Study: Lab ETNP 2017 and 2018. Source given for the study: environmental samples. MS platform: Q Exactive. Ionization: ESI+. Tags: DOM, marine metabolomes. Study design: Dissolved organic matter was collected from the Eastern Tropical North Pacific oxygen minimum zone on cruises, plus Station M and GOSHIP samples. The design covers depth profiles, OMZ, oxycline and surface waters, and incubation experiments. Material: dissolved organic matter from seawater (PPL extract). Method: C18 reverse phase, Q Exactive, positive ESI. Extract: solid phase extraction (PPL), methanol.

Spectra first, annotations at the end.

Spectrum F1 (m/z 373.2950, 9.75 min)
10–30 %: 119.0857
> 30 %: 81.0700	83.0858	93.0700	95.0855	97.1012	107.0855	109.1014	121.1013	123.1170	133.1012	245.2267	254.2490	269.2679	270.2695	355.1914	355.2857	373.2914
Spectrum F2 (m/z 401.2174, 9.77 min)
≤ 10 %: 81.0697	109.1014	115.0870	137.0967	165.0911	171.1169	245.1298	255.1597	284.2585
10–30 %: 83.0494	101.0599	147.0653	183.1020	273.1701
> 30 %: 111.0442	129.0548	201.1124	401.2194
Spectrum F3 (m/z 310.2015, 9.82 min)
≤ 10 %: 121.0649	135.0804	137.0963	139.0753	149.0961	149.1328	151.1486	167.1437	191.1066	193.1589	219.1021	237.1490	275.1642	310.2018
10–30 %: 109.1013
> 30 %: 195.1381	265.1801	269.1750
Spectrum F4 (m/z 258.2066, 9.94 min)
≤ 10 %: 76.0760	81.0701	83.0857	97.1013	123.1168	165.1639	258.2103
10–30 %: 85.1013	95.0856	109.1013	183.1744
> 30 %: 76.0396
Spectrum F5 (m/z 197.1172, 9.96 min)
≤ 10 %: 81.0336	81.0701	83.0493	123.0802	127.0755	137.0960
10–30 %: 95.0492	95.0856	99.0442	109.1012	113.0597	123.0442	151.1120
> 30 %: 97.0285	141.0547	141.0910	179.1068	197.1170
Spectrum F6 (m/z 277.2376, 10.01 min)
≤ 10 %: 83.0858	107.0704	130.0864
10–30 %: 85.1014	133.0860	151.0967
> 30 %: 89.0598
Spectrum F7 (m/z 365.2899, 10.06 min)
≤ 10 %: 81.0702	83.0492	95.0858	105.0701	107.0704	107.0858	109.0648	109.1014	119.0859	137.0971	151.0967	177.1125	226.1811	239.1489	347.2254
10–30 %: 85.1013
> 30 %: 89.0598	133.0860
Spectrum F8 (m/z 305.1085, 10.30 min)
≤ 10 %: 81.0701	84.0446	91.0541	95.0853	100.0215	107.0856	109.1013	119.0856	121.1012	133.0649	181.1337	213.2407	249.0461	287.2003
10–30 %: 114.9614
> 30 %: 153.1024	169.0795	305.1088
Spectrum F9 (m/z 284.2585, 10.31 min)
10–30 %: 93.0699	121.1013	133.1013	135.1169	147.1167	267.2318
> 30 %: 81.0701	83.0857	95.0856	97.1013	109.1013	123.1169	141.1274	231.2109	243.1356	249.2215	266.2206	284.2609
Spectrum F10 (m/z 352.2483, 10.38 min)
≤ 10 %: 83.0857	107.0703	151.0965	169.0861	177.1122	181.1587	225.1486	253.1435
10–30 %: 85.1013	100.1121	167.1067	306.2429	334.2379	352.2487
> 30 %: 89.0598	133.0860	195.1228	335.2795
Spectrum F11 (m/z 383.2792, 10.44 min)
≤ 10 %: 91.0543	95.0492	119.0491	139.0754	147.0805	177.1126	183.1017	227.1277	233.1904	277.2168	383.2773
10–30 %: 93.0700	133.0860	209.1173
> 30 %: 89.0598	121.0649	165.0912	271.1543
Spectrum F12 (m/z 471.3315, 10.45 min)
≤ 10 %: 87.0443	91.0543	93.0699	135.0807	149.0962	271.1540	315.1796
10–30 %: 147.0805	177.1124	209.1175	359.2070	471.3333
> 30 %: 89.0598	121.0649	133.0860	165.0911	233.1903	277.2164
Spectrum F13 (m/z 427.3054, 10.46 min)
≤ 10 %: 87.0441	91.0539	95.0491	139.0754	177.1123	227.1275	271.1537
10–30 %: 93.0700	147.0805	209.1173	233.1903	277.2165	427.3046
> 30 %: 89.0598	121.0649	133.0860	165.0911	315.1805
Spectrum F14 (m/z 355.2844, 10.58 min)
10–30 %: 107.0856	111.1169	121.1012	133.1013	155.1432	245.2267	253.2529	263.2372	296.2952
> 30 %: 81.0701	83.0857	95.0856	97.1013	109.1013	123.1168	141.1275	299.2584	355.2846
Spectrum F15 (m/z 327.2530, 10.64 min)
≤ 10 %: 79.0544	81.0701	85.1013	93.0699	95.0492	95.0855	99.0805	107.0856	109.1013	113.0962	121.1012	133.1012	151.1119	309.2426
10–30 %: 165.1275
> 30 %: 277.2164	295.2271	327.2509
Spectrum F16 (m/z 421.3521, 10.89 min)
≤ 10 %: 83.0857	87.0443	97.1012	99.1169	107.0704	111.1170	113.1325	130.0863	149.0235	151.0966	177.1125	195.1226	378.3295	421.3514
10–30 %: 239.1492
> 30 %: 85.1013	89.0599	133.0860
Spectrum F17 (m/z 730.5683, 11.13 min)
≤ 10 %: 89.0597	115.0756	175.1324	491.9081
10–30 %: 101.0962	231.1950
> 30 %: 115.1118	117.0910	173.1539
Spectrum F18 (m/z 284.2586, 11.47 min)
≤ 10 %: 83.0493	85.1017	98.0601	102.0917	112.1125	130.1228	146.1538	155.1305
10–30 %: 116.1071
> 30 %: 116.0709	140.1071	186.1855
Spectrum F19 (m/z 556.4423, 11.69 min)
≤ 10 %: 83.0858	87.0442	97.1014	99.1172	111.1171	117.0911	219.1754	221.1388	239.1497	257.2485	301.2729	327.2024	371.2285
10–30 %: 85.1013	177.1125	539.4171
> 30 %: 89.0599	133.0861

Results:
F1 (373.2950): Likely formula C21H40O5 ([M+H]+, ion C21H41O5+).
Assigned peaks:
  81.0700 C6H9+
  83.0858 C6H11+
  93.0700 C7H9+
  95.0855 C7H11+
  97.1012 C7H13+
  107.0855 C8H11+
  109.1014 C8H13+
  119.0857 C9H11+
  121.1013 C9H13+
  123.1170 C9H15+
  133.1012 C10H13+
  245.2267 C18H29+
  355.2857 C21H39O4+
  373.2914 precursor
F2 (401.2174): The ion is C20H33O8+. Likely class: Carboxylic acids and derivatives.
Assigned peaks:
  83.0494 C5H7O+
  101.0599 C5H9O2+
  111.0442 C6H7O2+
  129.0548 C6H9O3+
  147.0653 C6H11O4+
  165.0911 C10H13O2+
  183.1020 C10H15O3+
  201.1124 C10H17O4+
  255.1597 C14H23O4+
  273.1701 C14H25O5+
  401.2194 precursor
F3 (310.2015): The ion is C17H28NO4+.
Assigned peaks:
  109.1013 C8H13+
  121.0649 C8H9O+
  135.0804 C9H11O+
  137.0963 C9H13O+
  139.0753 C8H11O2+
  149.0961 C10H13O+
  149.1328 C11H17+
  151.1486 C11H19+
  167.1437 C11H19O+
  191.1066 C12H15O2+
  193.1589 C13H21O+
  195.1381 C12H19O2+
  237.1490 C14H21O3+
  265.1801 C16H25O3+
  269.1750 C15H25O4+
  275.1642 C17H23O3+
  310.2018 precursor
F4 (258.2066): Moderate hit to N-Lauroylglycine, CCCCCCCCCCCC(=O)NCC(=O)O; C14H27NO3 as [M+H]+. The formula is firmer than the structure. Chain isomers are possible. Belongs to Organic acids and derivatives > Carboxylic acids and derivatives.
Assigned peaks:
  76.0396 C2H6NO2+
  81.0701 C6H9+
  83.0857 C6H11+
  85.1013 C6H13+
  95.0856 C7H11+
  97.1013 C7H13+
  109.1013 C8H13+
  123.1168 C9H15+
  165.1639 C12H21+
  183.1744 C12H23O+
F5 (197.1172): The ion is C11H17O3+.
Assigned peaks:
  81.0336 C5H5O+
  81.0701 C6H9+
  83.0493 C5H7O+
  95.0492 C6H7O+
  95.0856 C7H11+
  97.0285 C5H5O2+
  99.0442 C5H7O2+
  109.1012 C8H13+
  113.0597 C6H9O2+
  123.0442 C7H7O2+
  123.0802 C8H11O+
  127.0755 C7H11O2+
  137.0960 C9H13O+
  141.0547 C7H9O3+
  141.0910 C8H13O2+
  151.1120 C10H15O+
  179.1068 C11H15O2+
  197.1170 precursor
F6 (277.2376): The ion is C15H33O4+. Likely class: Organooxygen compounds.
Assigned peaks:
  85.1014 C6H13+
  107.0704 C4H11O3+
  151.0967 C6H15O4+
F7 (365.2899): Likely formula C19H40O6 ([M+H]+, ion C19H41O6+). Likely class: Organooxygen compounds.
Possible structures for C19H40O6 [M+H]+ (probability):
  3,6,9,12,15-Pentaoxatetracosan-1-ol, CCCCCCCCCOCCOCCOCCOCCOCCO, p=0.44
  CCCCCC(C)CCOCCOCCOCCOCCOCCO, p=0.06
  CCCCCCC(C)COCCOCCOCCOCCOCCO, p=0.04
  CC(C)CCCCCCOCCOCCOCCOCCOCCO, p=0.04
  CCC(C)CCCCCOCCOCCOCCOCCOCCO, p=0.03
  none of these, p=0.39
Assigned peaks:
  85.1013 C6H13+
  89.0598 C4H9O2+
  95.0858 C7H11+
  133.0860 C6H13O3+
  177.1125 C8H17O4+
  239.1489 C10H23O6+
F8 (305.1085): Best structure, with high confidence: diazinon, CCOP(=S)(OCC)Oc1cc(C)nc(C(C)C)n1 (C12H21N2O3PS, [M+H]+).
Possible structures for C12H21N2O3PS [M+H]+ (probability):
  diazinon, CCOP(=S)(OCC)Oc1cc(C)nc(C(C)C)n1, p=0.92
  none of these, p=0.08
Assigned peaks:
  114.9614 H4O3PS+
  169.0795 C8H13N2S+
  305.1088 precursor
F9 (284.2585): The ion is C17H34NO2+.
Assigned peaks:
  81.0701 C6H9+
  83.0857 C6H11+
  93.0699 C7H9+
  95.0856 C7H11+
  97.1013 C7H13+
  109.1013 C8H13+
  121.1013 C9H13+
  123.1169 C9H15+
  133.1013 C10H13+
  135.1169 C10H15+
  141.1274 C9H17O+
  147.1167 C11H15+
  231.2109 C17H27+
  249.2215 C17H29O+
  267.2318 C17H31O2+
  284.2609 precursor
F10 (352.2483): Likely formula C20H30O4 ([M+NH4]+, ion C20H34NO4+).
Assigned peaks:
  83.0857 C6H11+
  85.1013 C6H13+
  107.0703 C4H11O3+
  151.0965 C6H15O4+
  167.1067 C10H15O2+
  169.0861 C9H13O3+
  181.1587 C12H21O+
  225.1486 C13H21O3+
  253.1435 C14H21O4+
  306.2429 C19H32NO2+
  334.2379 C20H32NO3+
  352.2487 precursor
F11 (383.2792): The ion is C22H39O5+. Likely class: Benzene and substituted derivatives.
Assigned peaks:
  93.0700 C7H9+
  95.0492 C6H7O+
  121.0649 C8H9O+
  147.0805 C10H11O+
  165.0912 C10H13O2+
  183.1017 C10H15O3+
  209.1173 C12H17O3+
  233.1904 C16H25O+
  271.1543 C14H23O5+
  277.2168 C18H29O2+
  383.2773 precursor
F12 (471.3315): The ion is C26H47O7+.
Assigned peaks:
  87.0443 C4H7O2+
  91.0543 C7H7+
  93.0699 C7H9+
  121.0649 C8H9O+
  147.0805 C10H11O+
  149.0962 C10H13O+
  165.0911 C10H13O2+
  209.1175 C12H17O3+
  233.1903 C16H25O+
  277.2164 C18H29O2+
  315.1796 C16H27O6+
  359.2070 C18H31O7+
  471.3333 precursor
F13 (427.3054): The ion is C24H43O6+. Likely class: Benzene and substituted derivatives.
Assigned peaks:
  87.0441 C4H7O2+
  93.0700 C7H9+
  95.0491 C6H7O+
  121.0649 C8H9O+
  139.0754 C8H11O2+
  147.0805 C10H11O+
  165.0911 C10H13O2+
  209.1173 C12H17O3+
  227.1275 C12H19O4+
  233.1903 C16H25O+
  271.1537 C14H23O5+
  277.2165 C18H29O2+
  315.1805 C16H27O6+
  427.3046 precursor
F14 (355.2844): The ion is C21H39O4+.
Assigned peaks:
  81.0701 C6H9+
  83.0857 C6H11+
  95.0856 C7H11+
  97.1013 C7H13+
  107.0856 C8H11+
  109.1013 C8H13+
  111.1169 C8H15+
  121.1012 C9H13+
  123.1168 C9H15+
  133.1013 C10H13+
  141.1275 C9H17O+
  155.1432 C10H19O+
  245.2267 C18H29+
  253.2529 C17H33O+
  263.2372 C18H31O+
  299.2584 C18H35O3+
  355.2846 precursor
F15 (327.2530): Unknown.
F16 (421.3521): Likely formula C23H48O6 ([M+H]+, ion C23H49O6+). Likely class: Organooxygen compounds.
Possible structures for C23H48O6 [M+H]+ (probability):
  2-[2-[2-[2-(2-tridecoxyethoxy)ethoxy]ethoxy]ethoxy]ethanol, CCCCCCCCCCCCCOCCOCCOCCOCCOCCO, p=0.30
  CCCCCCC(C)CCCCCOCCOCCOCCOCCOCCO (in silico), p=0.03
  none of these, p=0.67
Assigned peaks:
  85.1013 C6H13+
  107.0704 C4H11O3+
  151.0966 C6H15O4+
  195.1226 C8H19O5+
  239.1492 C10H23O6+
  421.3514 precursor
F17 (730.5683): Likely formula C37H76O12 ([M+NH4]+, ion C37H80NO12+). Likely class: Organooxygen compounds.
Possible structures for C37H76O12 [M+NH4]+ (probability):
  CCCCOCC(C)OCC(C)OCC(C)OCC(C)OCC(C)OCC(C)OCC(C)OCC(C)OCC(C)OCC(C)OCC(C)O, p=0.38
  CCCCOC(C)COC(C)COC(C)COC(C)COC(C)COC(C)COC(C)COC(C)COC(C)COC(C)COC(C)CO, p=0.13
  CCCCOCCCOCCCOCCCOCCCOCCCOCCCOCCCOCCCOCCCOCCCOCCCO, p=0.03
  none of these, p=0.46
Assigned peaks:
  89.0597 C4H9O2+
  101.0962 C6H13O+
  115.0756 C6H11O2+
  115.1118 C7H15O+
  117.0910 C6H13O2+
  173.1539 C10H21O2+
  175.1324 C9H19O3+
  231.1950 C13H27O3+
F18 (284.2586): Likely formula C17H33NO2 ([M+H]+, ion C17H34NO2+).
Possible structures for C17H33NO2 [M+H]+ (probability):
  2,2,6,6-tetramethyl-1-octoxypiperidin-4-one, CCCCCCCCON1C(C)(C)CC(=O)CC1(C)C, p=0.45
  2,2,6,6-tetramethyl-1-octan-2-yloxypiperidin-4-one, CCCCCCC(C)ON1C(C)(C)CC(=O)CC1(C)C, p=0.03
  none of these, p=0.52
Assigned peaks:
  83.0493 C5H7O+
  85.1017 C6H13+
  98.0601 C5H8NO+
  102.0917 C5H12NO+
  112.1125 C7H14N+
  116.0709 C5H10NO2+
  116.1071 C6H14NO+
  130.1228 C7H16NO+
  140.1071 C8H14NO+
  146.1538 C8H20NO+
  186.1855 C11H24NO+
F19 (556.4423): The ion is C28H62NO9+. Likely class: Organooxygen compounds.
Assigned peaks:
  85.1013 C6H13+
  87.0442 C4H7O2+
  89.0599 C4H9O2+
  97.1014 C7H13+
  99.1172 C7H15+
  117.0911 C6H13O2+
  133.0861 C6H13O3+
  177.1125 C8H17O4+
  257.2485 C16H33O2+
  371.2285 C16H35O9+
  539.4171 C28H59O9+
